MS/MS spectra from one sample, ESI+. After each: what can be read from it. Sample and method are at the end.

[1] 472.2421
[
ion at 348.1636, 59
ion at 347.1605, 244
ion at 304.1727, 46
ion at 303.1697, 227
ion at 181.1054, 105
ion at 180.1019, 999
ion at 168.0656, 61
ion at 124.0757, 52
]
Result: Unknown. RT = 191 s

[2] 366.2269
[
ion at 332.1931, 96
ion at 331.1898, 394 C20H27O4+ (loss of H2O + NH3)
ion at 314.1820, 47
ion at 313.1788, 196 C20H25O3+ (loss of 2 H2O + NH3)
ion at 301.1437, 35
ion at 286.1878, 59
ion at 285.1842, 249 C19H25O2+ (loss of CH7NO3)
ion at 273.1482, 43 C17H21O3+ (loss of C3H11NO2)
ion at 268.1772, 228
ion at 267.1739, 999 C19H23O+ (loss of CH9NO4)
ion at 249.1635, 75 C19H21+
ion at 245.1167, 34
ion at 212.1148, 40
ion at 211.1440, 30
ion at 211.1117, 238
ion at 209.1324, 93
ion at 187.1117, 38
ion at 173.0961, 44 C12H13O+
ion at 95.0854, 35
]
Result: Ion C20H32NO5+, likely [M+NH4]+ of C20H28O5; structure open. (p = 0.95). RT = 194 s

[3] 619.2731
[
ion at 435.2118, 82 C22H31N2O7+
ion at 434.2080, 140 C25H28N3O4+
ion at 313.1167, 59 C17H17N2O4+
ion at 290.1575, 95
ion at 289.1540, 502 C16H21N2O3+
ion at 288.1417, 164
ion at 287.1386, 811 C16H19N2O3+
ion at 271.1447, 66 C16H19N2O2+
ion at 229.1338, 90 C14H17N2O+
ion at 180.1022, 127 C10H14NO2+
ion at 174.0547, 59 C10H8NO2+
ion at 166.0867, 66 C9H12NO2+
ion at 149.0795, 59
ion at 148.0756, 959 C9H10NO+
ion at 141.0738, 74
ion at 140.0705, 999 C7H10NO2+
ion at 122.0598, 178 C7H8NO+
ion at 120.0810, 112 C8H10N+
ion at 86.0965, 233 C5H12N+
ion at 84.0808, 105 C5H10N+
ion at 72.0810, 144 C4H10N+
ion at 70.0655, 192 C4H8N+
]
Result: Ion C33H39N4O8+, likely [M+H]+ of C33H38N4O8; structure open. (p = 0.91). RT = 176 s.
Chance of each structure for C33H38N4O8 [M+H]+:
- C=CC1=C(C)C(Cc2[nH]c(C3c4[nH]c(CC5NC(=O)C(C)=C5CCO)c(C)c4C(=O)C3C(=O)O)c(CCC(=O)O)c2C)NC1=O (in silico) (0.19)
- other (0.81)

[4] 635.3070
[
ion at 603.2811, 359 C33H39N4O7+ (loss of CH4O)
ion at 478.1971, 248 C26H28N3O6+
ion at 463.2074, 251
ion at 462.2022, 779 C26H28N3O5+
ion at 371.1602, 419 C20H23N2O5+
ion at 369.1438, 153 C20H21N2O5+
ion at 340.1391, 233
ion at 339.1336, 951 C19H19N2O4+
ion at 338.1244, 576 C16H20NO7+
ion at 337.1176, 999 C19H17N2O4+
ion at 313.1179, 152 C17H17N2O4+
ion at 309.1237, 169 C18H17N2O3+
ion at 298.1286, 255
ion at 297.1223, 620 C17H17N2O3+
ion at 287.1374, 152 C16H19N2O3+
ion at 279.1109, 169 C14H17NO5+•
ion at 180.1015, 212 C10H14NO2+
ion at 166.0864, 404 C9H12NO2+
ion at 148.0756, 288 C9H10NO+
ion at 140.0702, 293 C7H10NO2+
ion at 124.0755, 148 C7H10NO+
ion at 86.0966, 164 C5H12N+
]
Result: Ion C34H43N4O8+, likely [M+H]+ of C34H42N4O8; structure open. Likely class: Tetrapyrroles and derivatives. (p = 0.91). RT = 201 s.
Chance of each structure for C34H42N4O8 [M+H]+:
- CCC1=C(C)C(Cc2[nH]c(C3c4[nH]c(CC5NC(=O)C(C)=C5CCO)c(C)c4C(=O)C3C(=O)OC)c(CCC(=O)O)c2C)NC1=O (in silico) (0.12)
- other (0.88)

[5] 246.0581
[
ion at 246.0582, 999 precursor
ion at 229.0510, 148
ion at 228.0478, 865 C13H10NOS+ (loss of H2O)
ion at 213.0766, 40
ion at 212.0706, 185 C13H10NO2+ (loss of H2S)
ion at 205.0852, 71
ion at 204.0478, 137 C11H10NOS+ (loss of C2H2O)
ion at 203.0522, 28
ion at 197.1172, 38
ion at 176.0527, 44 C10H10NS+ (loss of C3H2O2)
ion at 173.0831, 36
ion at 159.0806, 34
ion at 131.0856, 29
ion at 127.1121, 37
ion at 127.0393, 35
ion at 124.0870, 483
ion at 119.0855, 29
ion at 109.1013, 53
ion at 107.0854, 28
]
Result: Ion C13H12NO2S+, likely [M+H]+ of C13H11NO2S; structure open. (p = 0.96). RT = 199 s

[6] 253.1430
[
ion at 239.1303, 122
ion at 235.1327, 69 C14H19O3+ (loss of H2O)
ion at 229.1435, 166
ion at 217.1225, 62 C14H17O2+ (loss of 2 H2O)
ion at 207.1380, 47 C13H19O2+ (loss of CH2O2)
ion at 193.1222, 125 C12H17O2+ (loss of C2H4O2)
ion at 189.1274, 48 C13H17O+ (loss of CH2O2 + H2O)
ion at 183.1379, 140 C11H19O2+ (loss of C3H2O2)
ion at 175.1118, 51 C12H15O+ (loss of C2H6O3)
ion at 166.1308, 130
ion at 165.1274, 999 C11H17O+ (loss of C3H4O3)
ion at 148.1201, 106
ion at 147.1168, 771 C11H15+
ion at 123.1168, 234 C9H15+
ion at 121.1012, 111
ion at 121.0647, 54 C8H9O+
ion at 119.0855, 66 C9H11+
ion at 109.0649, 70 C7H9O+
ion at 107.0855, 143 C8H11+
ion at 105.0699, 159 C8H9+
ion at 93.0699, 63 C7H9+
ion at 81.0700, 92 C6H9+
]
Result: Ion formula C14H21O4+; adduct and structure open. (p = 0.99). RT = 189 s

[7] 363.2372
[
ion at 309.2050, 495 C18H29O4+ (loss of 3 H2O)
ion at 301.1543, 261
ion at 291.1953, 999 C18H27O3+ (loss of H8O4)
ion at 273.1847, 763 C18H25O2+ (loss of H10O5)
ion at 263.2004, 235 C17H27O2+
ion at 194.0811, 231
ion at 189.1122, 322 C9H17O4+
ion at 166.0861, 459
ion at 148.0755, 384
ion at 139.1117, 253 C9H15O+
ion at 135.1167, 244 C10H15+
ion at 125.0960, 384 C8H13O+
ion at 121.1012, 778
ion at 119.0854, 295 C9H11+
ion at 107.0856, 368 C8H11+
ion at 97.1012, 296 C7H13+
ion at 95.0855, 301 C7H11+
ion at 93.0699, 324 C7H9+
ion at 81.0700, 514 C6H9+
ion at 79.0544, 292 C6H7+
ion at 69.0702, 226 C5H9+
ion at 67.0546, 245 C5H7+
]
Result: Ion C18H35O7+, likely [M+H]+ of C18H34O7; structure open. (p = 0.98). RT = 182 s

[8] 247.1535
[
ion at 230.1467, 146
ion at 229.1434, 999 C12H21O4+ (loss of H2O)
ion at 211.1324, 88 C12H19O3+ (loss of 2 H2O)
ion at 194.0411, 70
ion at 193.1222, 144 C12H17O2+ (loss of 3 H2O)
ion at 185.0360, 55
ion at 175.1118, 209 C12H15O+ (loss of H8O4)
ion at 166.1308, 50
ion at 165.1274, 349 C11H17O+ (loss of CH6O4)
ion at 157.1012, 136 C12H13+ (loss of H10O5)
ion at 148.1202, 99
ion at 147.1168, 776 C11H15+
ion at 133.1010, 50
ion at 124.0870, 119
ion at 123.1168, 168 C9H15+
ion at 121.1012, 95
ion at 119.0855, 102 C9H11+
ion at 107.0855, 80 C8H11+
ion at 105.0698, 117 C8H9+
ion at 91.0542, 91 C7H7+
ion at 81.0700, 193 C6H9+
ion at 67.0546, 53 C5H7+
]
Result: Ion C12H23O5+, likely [M+H]+ of C12H22O5; structure open. (p = 0.99). RT = 168 s.
Chance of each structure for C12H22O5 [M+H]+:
- 3-hydroxydodecanedioic acid, O=C(O)CCCCCCCCC(O)CC(=O)O (0.30)
- 6-hydroxydodecanedioic acid, O=C(O)CCCCCC(O)CCCCC(=O)O (0.08)
- 5-hydroxydodecanedioic acid, O=C(O)CCCCCCC(O)CCCC(=O)O (0.05)
- other (0.57)

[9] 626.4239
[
ion at 626.4244, 479 precursor
ion at 608.4135, 145 C30H54N7O6+ (loss of H2O)
ion at 513.3387, 94 C24H45N6O6+
ion at 377.1693, 97
ion at 311.2079, 99
ion at 303.1701, 97 C17H23N2O3+
ion at 298.2119, 386 C15H28N3O3+
ion at 227.1753, 512 C12H23N2O2+
ion at 216.1338, 368 C9H18N3O3+
ion at 215.1395, 166 C10H19N2O3+
ion at 199.1806, 370 C11H23N2O+
ion at 198.1236, 215 C9H16N3O2+
ion at 185.1285, 371 C9H17N2O2+
ion at 183.1492, 95 C10H19N2O+
ion at 180.1016, 319 C10H14NO2+
ion at 171.1129, 99 C8H15N2O2+
ion at 157.1338, 277 C8H17N2O+
ion at 115.0866, 662 C5H11N2O+
ion at 86.0965, 999 C5H12N+
ion at 84.0808, 108 C5H10N+
ion at 74.0604, 92 C3H8NO+
ion at 70.0654, 425 C4H8N+
]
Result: Ion C30H56N7O7+, likely [M+H]+ of C30H55N7O7; structure open. Likely class: Carboxylic acids and derivatives. (p = 0.98). RT = 196 s

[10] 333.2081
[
ion at 333.2065, 345 precursor
ion at 315.1954, 761 C20H27O3+ (loss of H2O)
ion at 315.1612, 355
ion at 287.2000, 304 C19H27O2+ (loss of CH2O2)
ion at 269.1896, 520 C19H25O+ (loss of CH2O2 + H2O)
ion at 255.1586, 724 C14H23O4+ (loss of C6H6)
ion at 237.1484, 761 C14H21O3+ (loss of C6H8O)
ion at 219.1380, 999 C14H19O2+
ion at 209.1535, 303 C13H21O2+
ion at 201.1273, 466 C14H17O+
ion at 191.1429, 377 C13H19O+
ion at 173.1325, 724 C13H17+
ion at 159.1168, 347 C12H15+
ion at 149.1326, 340 C11H17+
ion at 147.1167, 331 C11H15+
ion at 135.0803, 305 C9H11O+
ion at 130.0650, 296
ion at 109.1012, 337 C8H13+
ion at 107.0855, 347 C8H11+
ion at 95.0855, 577 C7H11+
ion at 93.0698, 295 C7H9+
ion at 81.0700, 469 C6H9+
]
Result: Ion formula C20H29O4+; adduct and structure open. (p = 1.00). RT = 191 s

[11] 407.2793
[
ion at 389.2694, 733 C24H37O4+ (loss of H2O)
ion at 371.2584, 671 C24H35O3+ (loss of 2 H2O)
ion at 354.2505, 329
ion at 353.2479, 999 C24H33O2+ (loss of 3 H2O)
ion at 201.1635, 279 C15H21+
ion at 179.1065, 761 C11H15O2+
ion at 173.1326, 419 C13H17+
ion at 167.1065, 466 C10H15O2+
ion at 161.1322, 252 C12H17+
ion at 159.1168, 619 C12H15+
ion at 157.1010, 333 C12H13+
ion at 147.1165, 316 C11H15+
ion at 145.1011, 374 C11H13+
ion at 133.1012, 478
ion at 121.1012, 367
ion at 119.0854, 272 C9H11+
ion at 109.1013, 312 C8H13+
ion at 107.0856, 434 C8H11+
ion at 105.0698, 349 C8H9+
ion at 95.0854, 482 C7H11+
ion at 93.0700, 283 C7H9+
ion at 81.0700, 408 C6H9+
]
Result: Ion C24H39O5+, likely [M+H]+ of C24H38O5; structure open. (p = 0.98). RT = 196 s

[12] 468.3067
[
ion at 468.3071, 597 precursor
ion at 422.3015, 32
ion at 344.1731, 118
ion at 157.0810, 56
ion at 156.0769, 999 C6H10N3O2+
ion at 111.0746, 33
ion at 110.0713, 767 C5H8N3+
ion at 95.0604, 43 C5H7N2+
ion at 84.0809, 49 C5H10N+
]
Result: Ion C24H42N3O6+, likely [M+H]+ of C24H41N3O6; structure open. (p = 0.93). RT = 182 s

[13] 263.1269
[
ion at 263.1267, 300 precursor
ion at 245.1168, 239 C15H17O3+ (loss of H2O)
ion at 217.1225, 447 C14H17O2+ (loss of CH2O2)
ion at 179.0706, 133 C10H11O3+ (loss of C5H8O)
ion at 139.0753, 999 C8H11O2+
ion at 137.0596, 228 C8H9O2+
ion at 135.0806, 110 C9H11O+
ion at 133.0651, 98 C9H9O+
ion at 127.0754, 433 C7H11O2+
ion at 125.0598, 302 C7H9O2+
ion at 123.0441, 166 C7H7O2+
ion at 111.0804, 380 C7H11O+
ion at 109.0649, 185 C7H9O+
ion at 107.0491, 158 C7H7O+
ion at 105.0700, 114 C8H9+
ion at 95.0856, 135 C7H11+
ion at 93.0700, 527 C7H9+
ion at 91.0543, 315 C7H7+
ion at 83.0857, 144 C6H11+
ion at 81.0701, 158 C6H9+
ion at 79.0545, 186 C6H7+
ion at 55.0184, 179 C3H3O+
]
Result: Ion formula C15H19O4+; adduct and structure open. (p = 1.00). RT = 172 s

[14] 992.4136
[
ion at 505.2077, 112
ion at 479.1908, 107
ion at 451.1978, 152
ion at 352.1301, 143
ion at 342.1453, 292
ion at 324.1335, 128
ion at 316.1289, 110
ion at 314.1492, 378
ion at 270.1239, 239 C15H16N3O2+
ion at 215.0818, 123 C12H11N2O2+
ion at 205.0982, 140 C11H13N2O2+
ion at 188.0703, 416 C11H10NO2+
ion at 181.0973, 142 C9H13N2O2+
ion at 170.0602, 96 C11H8NO+
ion at 169.0759, 223 C11H9N2+
ion at 159.0916, 415 C10H11N2+
ion at 146.0602, 96 C9H8NO+
ion at 136.0757, 995 C8H10NO+
ion at 134.0601, 106 C8H8NO+
ion at 125.0706, 172 C6H9N2O+
ion at 72.0810, 134 C4H10N+
ion at 70.0654, 999 C4H8N+
]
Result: Legumenin, CC(C)C1NC(=O)C2NC(=O)C(Cc3ccc(O)cc3)NC(=O)C3CCCN3C(=O)C3CC(Oc4ccc(cc4)CC(NC1=O)C(=O)NC(C(C)O)C(=O)NC(C(=O)O)Cc1cn2c2ccccc12)C(=O)N3 or a close isomer (C50H57N9O13, [M+H]+). (p = 0.93). RT = 188 s.
Chance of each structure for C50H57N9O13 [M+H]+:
- Legumenin, CC(C)C1NC(=O)C2NC(=O)C(Cc3ccc(O)cc3)NC(=O)C3CCCN3C(=O)C3CC(Oc4ccc(cc4)CC(NC1=O)C(=O)NC(C(C)O)C(=O)NC(C(=O)O)Cc1cn2c2ccccc12)C(=O)N3 (0.40)
- other (0.60)

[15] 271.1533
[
ion at 253.1432, 254 C14H21O4+ (loss of H2O)
ion at 235.1328, 158 C14H19O3+ (loss of 2 H2O)
ion at 229.1435, 446 C12H21O4+ (loss of C2H2O)
ion at 217.1224, 122 C14H17O2+ (loss of 3 H2O)
ion at 207.1377, 75 C13H19O2+ (loss of CH2O2 + H2O)
ion at 193.1222, 166 C12H17O2+ (loss of C2H6O3)
ion at 189.1274, 93 C13H17O+ (loss of CH6O4)
ion at 183.1379, 209 C11H19O2+ (loss of C3H4O3)
ion at 166.1309, 125
ion at 165.1274, 999 C11H17O+
ion at 149.1326, 76 C11H17+
ion at 148.1202, 81
ion at 147.1168, 615 C11H15+
ion at 123.1169, 151 C9H15+
ion at 121.1011, 87
ion at 121.0648, 71 C8H9O+
ion at 119.0855, 74 C9H11+
ion at 109.1012, 71 C8H13+
ion at 107.0855, 110 C8H11+
ion at 105.0700, 121 C8H9+
ion at 93.0699, 104 C7H9+
ion at 81.0700, 90 C6H9+
]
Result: Ion formula C14H23O5+; adduct and structure open. (p = 1.00). RT = 189 s

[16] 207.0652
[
ion at 207.0652, 340 precursor
ion at 192.0416, 39
ion at 179.0704, 74 C10H11O3+ (loss of CO)
ion at 176.0424, 142
ion at 175.0390, 999 C10H7O3+ (loss of CH4O)
ion at 166.0978, 32
ion at 165.1135, 125
ion at 164.0467, 40
ion at 157.0397, 66
ion at 149.0598, 45 C9H9O2+ (loss of C2H2O2)
ion at 148.0867, 35
ion at 148.0475, 78
ion at 147.0440, 690 C9H7O2+ (loss of C2H4O2)
ion at 143.9968, 164
ion at 125.9862, 80
ion at 120.0525, 81
ion at 119.0491, 778 C8H7O+ (loss of C3H4O3)
ion at 102.9700, 61
ion at 91.0542, 303 C7H7+
ion at 84.9598, 356
]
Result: Ion formula C11H11O4+; adduct and structure open. Likely class: Cinnamic acids and derivatives. (p = 1.00). RT = 202 s

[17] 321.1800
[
ion at 321.1818, 85 precursor
ion at 304.1725, 56
ion at 303.1696, 271 C17H23N2O3+ (loss of H2O)
ion at 293.1858, 66 C16H25N2O3+ (loss of CO)
ion at 285.1588, 40 C17H21N2O2+ (loss of 2 H2O)
ion at 276.1784, 57
ion at 275.1751, 313 C16H23N2O2+ (loss of CH2O2)
ion at 261.1603, 39
ion at 233.1650, 64 C14H21N2O+ (loss of C3H4O3)
ion at 196.0968, 274 C10H14NO3+
ion at 179.0899, 74
ion at 178.0863, 602 C10H12NO2+
ion at 169.1054, 97
ion at 168.1020, 999 C9H14NO2+
ion at 151.0949, 77
ion at 150.0914, 816 C9H12NO+
ion at 136.0757, 188 C8H10NO+
ion at 134.0963, 46 C9H12N+
ion at 126.0913, 422 C7H12NO+
ion at 108.0808, 559 C7H10N+
ion at 83.0857, 205 C6H11+
ion at 55.0547, 96 C4H7+
]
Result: Ion C17H25N2O4+, likely [M+H]+ of C17H24N2O4; structure open. (p = 0.92). RT = 184 s

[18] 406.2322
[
ion at 279.1703, 39
ion at 242.1587, 33
ion at 241.1546, 195 C12H21N2O3+
ion at 214.1632, 116
ion at 213.1598, 999 C11H21N2O2+
ion at 197.1287, 93 C10H17N2O2+
ion at 170.1372, 39
ion at 169.1336, 402 C9H17N2O+
ion at 166.0867, 33
ion at 127.0865, 71 C6H11N2O+
ion at 126.1277, 71 C8H16N+
ion at 121.1010, 33
ion at 120.0805, 34
ion at 112.1121, 236 C7H14N+
ion at 109.1012, 39
ion at 101.0712, 38
ion at 100.0756, 74 C5H10NO+
ion at 86.0965, 320 C5H12N+
ion at 84.0809, 80 C5H10N+
ion at 84.0444, 34
ion at 81.0701, 31
ion at 70.0654, 31
]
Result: Ion C21H32N3O5+, likely [M+H]+ of C21H31N3O5; structure open. (p = 0.95). RT = 177 s

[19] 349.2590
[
ion at 331.1900, 270
ion at 295.2261, 370 C18H31O3+ (loss of 3 H2O)
ion at 285.1843, 168
ion at 278.2192, 230
ion at 277.2157, 999 C18H29O2+ (loss of H8O4)
ion at 259.2051, 221 C18H27O+ (loss of H10O5)
ion at 183.0652, 198
ion at 149.1325, 240 C11H17+
ion at 147.1167, 252 C11H15+
ion at 135.1167, 461 C10H15+
ion at 133.1011, 193
ion at 121.1011, 391
ion at 109.1011, 223 C8H13+
ion at 107.0855, 293 C8H11+
ion at 99.0805, 155 C6H11O+
ion at 95.0855, 388 C7H11+
ion at 93.0699, 323 C7H9+
ion at 85.0648, 202 C5H9O+
ion at 83.0856, 217 C6H11+
ion at 81.0701, 454 C6H9+
ion at 69.0702, 190 C5H9+
ion at 67.0546, 227 C5H7+
]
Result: Ion C18H37O6+, likely [M+H]+ of C18H36O6; structure open. Likely class: Fatty Acyls. (p = 0.97). RT = 175 s.
Chance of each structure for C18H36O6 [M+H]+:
- 9,10,12,13-Tetrahydroxyoctadecanoic acid, CCCCCC(O)C(O)CC(O)C(O)CCCCCCCC(=O)O (0.19)
- O=C(O)CCCCCCCC(O)CCC(O)C(O)CCCCCO (in silico) (0.05)
- other (0.76)

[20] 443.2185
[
ion at 383.2628, 40
ion at 382.2592, 128
ion at 353.2471, 34
ion at 351.0870, 35
ion at 268.1728, 62
ion at 267.1700, 338 C14H23N2O3+
ion at 250.1430, 112 C14H20NO3+
ion at 178.0583, 115
ion at 177.0546, 999 C10H9O3+
ion at 147.1166, 34
ion at 145.0285, 227 C9H5O2+
ion at 140.0682, 49
ion at 137.0597, 53 C8H9O2+
ion at 121.1011, 35
ion at 118.0863, 60 C5H12NO2+
ion at 116.0707, 42 C5H10NO2+
ion at 107.0854, 43 C8H11+
ion at 86.0966, 73 C5H12N+
ion at 84.0809, 78 C5H10N+
ion at 81.0700, 43 C6H9+
ion at 72.0810, 84 C4H10N+
ion at 70.0655, 75 C4H8N+
]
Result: Ion formula C24H31N2O6+; adduct and structure open. (p = 0.98). RT = 181 s

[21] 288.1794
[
ion at 253.1432, 318 C14H21O4+ (loss of H2O + NH3)
ion at 235.1329, 211 C14H19O3+ (loss of 2 H2O + NH3)
ion at 230.1471, 88
ion at 229.1455, 496
ion at 228.1383, 151
ion at 217.1225, 168 C14H17O2+ (loss of H9NO3)
ion at 193.1223, 221 C12H17O2+ (loss of C2H9NO3)
ion at 183.1379, 234 C11H19O2+
ion at 166.1308, 151
ion at 165.1275, 999 C11H17O+
ion at 163.0390, 123
ion at 153.0184, 89 C7H5O4+
ion at 149.1327, 92 C11H17+
ion at 147.1169, 601 C11H15+
ion at 123.1168, 195 C9H15+
ion at 121.1011, 106
ion at 121.0648, 95 C8H9O+
ion at 109.1011, 100 C8H13+
ion at 107.0855, 118 C8H11+
ion at 105.0699, 131 C8H9+
ion at 93.0699, 126 C7H9+
ion at 81.0701, 128 C6H9+
]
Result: Ion C14H26NO5+, likely [M+NH4]+ of C14H22O5; structure open. (p = 0.99). RT = 189 s

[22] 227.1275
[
ion at 227.1280, 257 precursor
ion at 209.1171, 200 C12H17O3+ (loss of H2O)
ion at 191.1066, 494 C12H15O2+ (loss of 2 H2O)
ion at 181.1222, 738 C11H17O2+ (loss of CH2O2)
ion at 173.0962, 185 C12H13O+ (loss of 3 H2O)
ion at 163.1120, 802 C11H15O+ (loss of CH2O2 + H2O)
ion at 153.1275, 490 C10H17O+ (loss of C2H2O3)
ion at 145.1010, 344 C11H13+ (loss of CH6O4)
ion at 135.1167, 337 C10H15+ (loss of C2H4O4)
ion at 121.1013, 511
ion at 111.0803, 276 C7H11O+
ion at 111.0441, 999 C6H7O2+
ion at 109.1012, 286 C8H13+
ion at 107.0854, 219 C8H11+
ion at 107.0491, 301 C7H7O+
ion at 97.0648, 194 C6H9O+
ion at 95.0856, 205 C7H11+
ion at 93.0698, 262 C7H9+
ion at 86.0966, 205
ion at 83.0493, 355 C5H7O+
ion at 81.0698, 244 C6H9+
ion at 67.0546, 254 C5H7+
]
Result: The ion is best explained as C12H19O4+. RT = 179 s

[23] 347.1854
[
ion at 347.1851, 111 precursor
ion at 331.1898, 226
ion at 330.1774, 157
ion at 329.1743, 559 C20H25O4+ (loss of H2O)
ion at 313.1790, 80
ion at 285.1843, 159 C19H25O2+ (loss of CH2O3)
ion at 283.1688, 140 C19H23O2+ (loss of CH2O2 + H2O)
ion at 267.1740, 668 C19H23O+ (loss of CH4O4)
ion at 249.1638, 67 C19H21+ (loss of CH6O5)
ion at 227.1066, 105 C15H15O2+
ion at 219.1014, 52 C13H15O3+
ion at 213.0910, 77 C14H13O2+
ion at 211.1116, 157 C15H15O+
ion at 209.1327, 55 C16H17+
ion at 202.0944, 139
ion at 201.0909, 999 C13H13O2+
ion at 187.1116, 69 C13H15O+
ion at 173.0958, 47 C12H13O+
ion at 161.0958, 46 C11H13O+
ion at 161.0597, 113 C10H9O2+
ion at 159.0806, 106 C11H11O+
ion at 107.0855, 60 C8H11+
]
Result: Ion formula C20H27O5+; adduct and structure open. (p = 1.00). RT = 202 s

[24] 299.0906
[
ion at 299.0904, 37 precursor
ion at 281.0804, 115 C17H13O4+ (loss of H2O)
ion at 254.0893, 37
ion at 253.0857, 208 C16H13O3+ (loss of CH2O2)
ion at 239.0702, 126 C15H11O3+ (loss of C2H4O2)
ion at 225.0909, 30
ion at 193.0495, 50 C10H9O4+
ion at 187.0390, 37
ion at 161.0597, 38
ion at 147.0440, 31
ion at 108.0524, 73
ion at 107.0491, 999 C7H7O+
]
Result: Ion formula C17H15O5+; adduct and structure open. (p = 1.00). RT = 176 s

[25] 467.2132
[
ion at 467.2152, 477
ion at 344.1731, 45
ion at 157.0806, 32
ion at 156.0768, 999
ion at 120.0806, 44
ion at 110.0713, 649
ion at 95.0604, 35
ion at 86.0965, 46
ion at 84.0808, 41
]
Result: No confident match or formula. RT = 168 s

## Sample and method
Species: Mus musculus
MS platform: Q Exactive
Preparation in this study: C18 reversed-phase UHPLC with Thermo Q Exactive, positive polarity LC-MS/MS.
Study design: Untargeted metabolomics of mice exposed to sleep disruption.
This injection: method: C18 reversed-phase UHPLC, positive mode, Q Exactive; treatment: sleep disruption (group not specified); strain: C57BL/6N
Project: ONR MouseStudy
Tags: Sleep disruption
